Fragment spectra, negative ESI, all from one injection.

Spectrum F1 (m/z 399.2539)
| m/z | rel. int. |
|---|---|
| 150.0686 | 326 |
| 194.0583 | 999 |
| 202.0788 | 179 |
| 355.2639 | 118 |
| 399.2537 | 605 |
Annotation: C25H35O4-; most likely C25H36O4 as [M-H]-. No structure assigned. Likely class: Prenol lipids.
Fragment ions: 150.0686 C9H10O2-•; 194.0583 C10H10O4-•; 355.2639 C24H35O2- (CO2 lost); 399.2537 precursor
Chance of each structure for C25H36O4 [M-H]-: CC(C)=CCCC(C)=CCCC(C)=CCC1(C)C(=O)C(C)=C(O)C(C(=O)O)=C1C (10%); COc1cc(CCC(=O)O)ccc1OCC=C(C)CCC=C(C)CCC=C(C)C (5%); none of these (85%)

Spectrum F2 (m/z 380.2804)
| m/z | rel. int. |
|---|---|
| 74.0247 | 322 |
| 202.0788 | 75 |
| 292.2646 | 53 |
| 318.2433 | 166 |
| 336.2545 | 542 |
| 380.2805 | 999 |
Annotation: Ion formula C22H38NO4-; adduct and structure open. Likely class: Carboxylic acids and derivatives.
Fragment ions: 74.0247 C2H4NO2-; 292.2646 C19H34NO- (C3H4O3 lost); 318.2433 C20H32NO2- (C2H6O2 lost); 336.2545 C20H34NO3- (C2H4O lost); 380.2805 precursor

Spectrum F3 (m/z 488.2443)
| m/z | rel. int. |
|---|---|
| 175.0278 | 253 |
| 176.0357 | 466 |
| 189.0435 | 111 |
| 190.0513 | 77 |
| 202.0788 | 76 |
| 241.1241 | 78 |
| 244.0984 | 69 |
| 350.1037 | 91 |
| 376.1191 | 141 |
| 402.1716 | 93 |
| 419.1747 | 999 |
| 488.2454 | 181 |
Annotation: Formula only (level 4): C30H35NO5, [M-H]-.
Fragment ions: 175.0278 C9H5NO3-•; 176.0357 C9H6NO3-; 189.0435 C10H7NO3-•; 190.0513 C10H8NO3-; 241.1241 C16H17O2-; 244.0984 C14H14NO3-; 350.1037 C20H16NO5-; 376.1191 C22H18NO5-; 402.1716 C25H24NO4- (C5H10O lost); 419.1747 C25H25NO5-•; 488.2454 precursor

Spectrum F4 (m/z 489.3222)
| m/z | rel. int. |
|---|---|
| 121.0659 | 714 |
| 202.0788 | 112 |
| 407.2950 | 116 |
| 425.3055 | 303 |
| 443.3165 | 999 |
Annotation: Ion formula C29H45O6-; adduct and structure open.
Fragment ions: 121.0659 C8H9O-; 407.2950 C28H39O2- (CH6O4 lost); 425.3055 C28H41O3- (CH2O2 + H2O lost); 443.3165 C28H43O4- (CH2O2 lost)

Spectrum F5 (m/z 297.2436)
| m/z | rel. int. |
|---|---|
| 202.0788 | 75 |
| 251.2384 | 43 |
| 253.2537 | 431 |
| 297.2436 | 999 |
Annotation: Ion formula C18H33O3-; adduct and structure open.
Fragment ions: 251.2384 C17H31O- (CH2O2 lost); 253.2537 C17H33O- (CO2 lost); 297.2436 precursor

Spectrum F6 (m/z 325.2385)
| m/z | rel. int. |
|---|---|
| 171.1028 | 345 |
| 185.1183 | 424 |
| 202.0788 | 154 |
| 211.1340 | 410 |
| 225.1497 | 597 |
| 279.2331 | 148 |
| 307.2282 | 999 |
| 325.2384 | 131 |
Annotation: Ion formula C19H33O4-; adduct and structure open.
Fragment ions: 171.1028 C9H15O3-; 185.1183 C10H17O3-; 211.1340 C12H19O3-; 225.1497 C13H21O3-; 279.2331 C18H31O2- (CH2O2 lost); 307.2282 C19H31O3- (H2O lost); 325.2384 precursor

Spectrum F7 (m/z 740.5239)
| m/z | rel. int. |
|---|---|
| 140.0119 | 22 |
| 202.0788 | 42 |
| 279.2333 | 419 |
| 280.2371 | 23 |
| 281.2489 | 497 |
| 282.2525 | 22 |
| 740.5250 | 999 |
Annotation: Head-group and chain ions give phosphatidylethanolamine: PE 18:1_18:2, C41H76NO8P, [M-H]-.
Fragment ions: 140.0119 C2H7NO4P-; 279.2333 C18H31O2-; 281.2489 C18H33O2-; 740.5250 precursor

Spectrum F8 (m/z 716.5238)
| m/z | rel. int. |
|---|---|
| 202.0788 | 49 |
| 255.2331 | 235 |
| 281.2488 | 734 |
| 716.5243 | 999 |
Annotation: C39H75NO8P-; most likely C39H76NO8P as [M-H]-. No structure assigned.
Fragment ions: 255.2331 C16H31O2-; 281.2488 C18H33O2-; 716.5243 precursor

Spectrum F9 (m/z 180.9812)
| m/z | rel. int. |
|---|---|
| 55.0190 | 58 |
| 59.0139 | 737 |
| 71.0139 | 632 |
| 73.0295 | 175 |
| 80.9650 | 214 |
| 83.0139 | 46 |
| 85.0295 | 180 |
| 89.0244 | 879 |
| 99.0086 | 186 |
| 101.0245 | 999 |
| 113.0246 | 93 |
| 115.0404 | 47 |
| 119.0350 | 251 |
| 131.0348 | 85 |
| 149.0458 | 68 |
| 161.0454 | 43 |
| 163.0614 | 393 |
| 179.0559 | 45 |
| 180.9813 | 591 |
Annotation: C4H5O6S-; most likely C4H6O6S as [M-H]-. No structure assigned.
Fragment ions: 55.0190 C3H3O-; 59.0139 C2H3O2-; 71.0139 C3H3O2-; 73.0295 C3H5O2-; 80.9650 HO3S-; 83.0139 C4H3O2- (H2O4S lost); 85.0295 C4H5O2- (O4S lost); 89.0244 C3H5O3- (CO3S lost); 99.0086 C4H3O3- (H2O3S lost); 101.0245 C4H5O3- (SO3 lost); 180.9813 precursor
Chance of each structure for C4H6O6S [M-H]-: 4-oxo-4-sulfobutanoic acid, O=C(O)CCC(=O)S(=O)(=O)O (18%); 2-oxo-4-sulfobutanoic acid, O=C(O)C(=O)CCS(=O)(=O)O (in silico) (4%); none of these (78%)

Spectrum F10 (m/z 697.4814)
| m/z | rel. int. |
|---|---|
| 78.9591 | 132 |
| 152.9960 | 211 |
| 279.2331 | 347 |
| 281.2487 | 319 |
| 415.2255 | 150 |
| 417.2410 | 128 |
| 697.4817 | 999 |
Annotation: [M-H]- of PA 18:1_18:2, C39H71O8P (rule-based lipid annotation).
Fragment ions: 78.9591 O3P-; 152.9960 C3H6O5P-; 279.2331 C18H31O2-; 281.2487 C18H33O2-; 415.2255 C21H36O6P-; 417.2410 C21H38O6P-; 697.4817 precursor

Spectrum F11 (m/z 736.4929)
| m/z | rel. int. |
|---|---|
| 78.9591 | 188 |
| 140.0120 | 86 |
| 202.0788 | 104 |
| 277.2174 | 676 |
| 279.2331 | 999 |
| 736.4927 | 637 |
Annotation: [M-H]- of PE 18:2_18:3, C41H72NO8P (rule-based lipid annotation).
Fragment ions: 78.9591 O3P-; 140.0120 C2H7NO4P-; 277.2174 C18H29O2-; 279.2331 C18H31O2-; 736.4927 precursor

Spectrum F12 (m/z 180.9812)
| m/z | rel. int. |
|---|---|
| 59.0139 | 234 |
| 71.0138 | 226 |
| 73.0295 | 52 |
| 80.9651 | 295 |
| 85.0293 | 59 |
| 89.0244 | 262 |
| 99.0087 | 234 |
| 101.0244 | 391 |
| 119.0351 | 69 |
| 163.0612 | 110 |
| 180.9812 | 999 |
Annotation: C4H5O6S-; most likely C4H6O6S as [M-H]-. No structure assigned.
Fragment ions: 59.0139 C2H3O2-; 71.0138 C3H3O2-; 73.0295 C3H5O2-; 80.9651 HO3S-; 85.0293 C4H5O2- (O4S lost); 89.0244 C3H5O3- (CO3S lost); 99.0087 C4H3O3- (H2O3S lost); 101.0244 C4H5O3- (SO3 lost); 180.9812 precursor
Chance of each structure for C4H6O6S [M-H]-: 4-oxo-4-sulfobutanoic acid, O=C(O)CCC(=O)S(=O)(=O)O (18%); 2-oxo-4-sulfobutanoic acid, O=C(O)C(=O)CCS(=O)(=O)O (in silico) (4%); none of these (78%)

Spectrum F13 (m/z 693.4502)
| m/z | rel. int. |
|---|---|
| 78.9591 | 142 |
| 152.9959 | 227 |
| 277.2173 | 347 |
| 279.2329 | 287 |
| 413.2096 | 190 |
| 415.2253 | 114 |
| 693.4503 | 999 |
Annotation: Lipid: PA 18:2_18:3 (C39H67O8P, [M-H]-). Chain lengths come from the fragments; sn-positions and double-bond positions are open.
Fragment ions: 78.9591 O3P-; 152.9959 C3H6O5P-; 277.2173 C18H29O2-; 279.2329 C18H31O2-; 413.2096 C21H34O6P-; 415.2253 C21H36O6P-; 693.4503 precursor

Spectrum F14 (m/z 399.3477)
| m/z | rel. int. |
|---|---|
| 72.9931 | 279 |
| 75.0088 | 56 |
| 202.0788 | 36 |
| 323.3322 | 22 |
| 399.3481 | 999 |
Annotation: Ion formula C24H47O4-; adduct and structure open. Likely class: Fatty Acyls.
Fragment ions: 72.9931 C2HO3-; 75.0088 C2H3O3-; 323.3322 C22H43O- (C2H4O3 lost); 399.3481 precursor

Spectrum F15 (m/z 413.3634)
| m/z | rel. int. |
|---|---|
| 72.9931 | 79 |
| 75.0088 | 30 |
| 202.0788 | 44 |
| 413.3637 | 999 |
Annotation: C25H49O4-; most likely C25H50O4 as [M-H]-. No structure assigned.
Fragment ions: 72.9931 C2HO3-; 75.0088 C2H3O3-; 413.3637 precursor
Chance of each structure for C25H50O4 [M-H]-: CCCCCCCCCCCCCCCCCCCCCCC(O)C(O)C(=O)O (in silico) (15%); CC(C)CCCC(C)CCCC(C)CCCC(C)CCCCC(O)C(O)C(=O)O (in silico) (3%); none of these (82%)

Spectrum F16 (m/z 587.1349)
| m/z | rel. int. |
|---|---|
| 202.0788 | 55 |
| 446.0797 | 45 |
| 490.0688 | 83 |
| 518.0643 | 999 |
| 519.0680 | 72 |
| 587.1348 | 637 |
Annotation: C35H23O9-; most likely C35H24O9 as [M-H]-. No structure assigned.

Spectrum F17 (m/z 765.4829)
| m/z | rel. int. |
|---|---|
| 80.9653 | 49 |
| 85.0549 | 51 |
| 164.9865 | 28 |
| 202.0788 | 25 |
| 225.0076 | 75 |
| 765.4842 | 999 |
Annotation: SQDG 30:0, C39H74O12S, [M-H]-; sulfoquinovosyldiacylglycerol by its class-specific fragments.
Fragment ions: 80.9653 HO3S-; 164.9865 C4H5O5S-; 225.0076 C6H9O7S-; 765.4842 precursor

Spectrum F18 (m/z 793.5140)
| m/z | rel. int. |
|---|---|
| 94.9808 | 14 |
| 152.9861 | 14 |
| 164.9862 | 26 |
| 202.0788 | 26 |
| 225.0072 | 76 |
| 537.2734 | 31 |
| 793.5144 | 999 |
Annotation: Level 3: SQDG 32:0 | C41H78O12S | [M-H]-.
Fragment ions: 94.9808 CH3O3S-; 152.9861 C3H5O5S-; 164.9862 C4H5O5S-; 225.0072 C6H9O7S-; 537.2734 C25H45O10S-; 793.5144 precursor
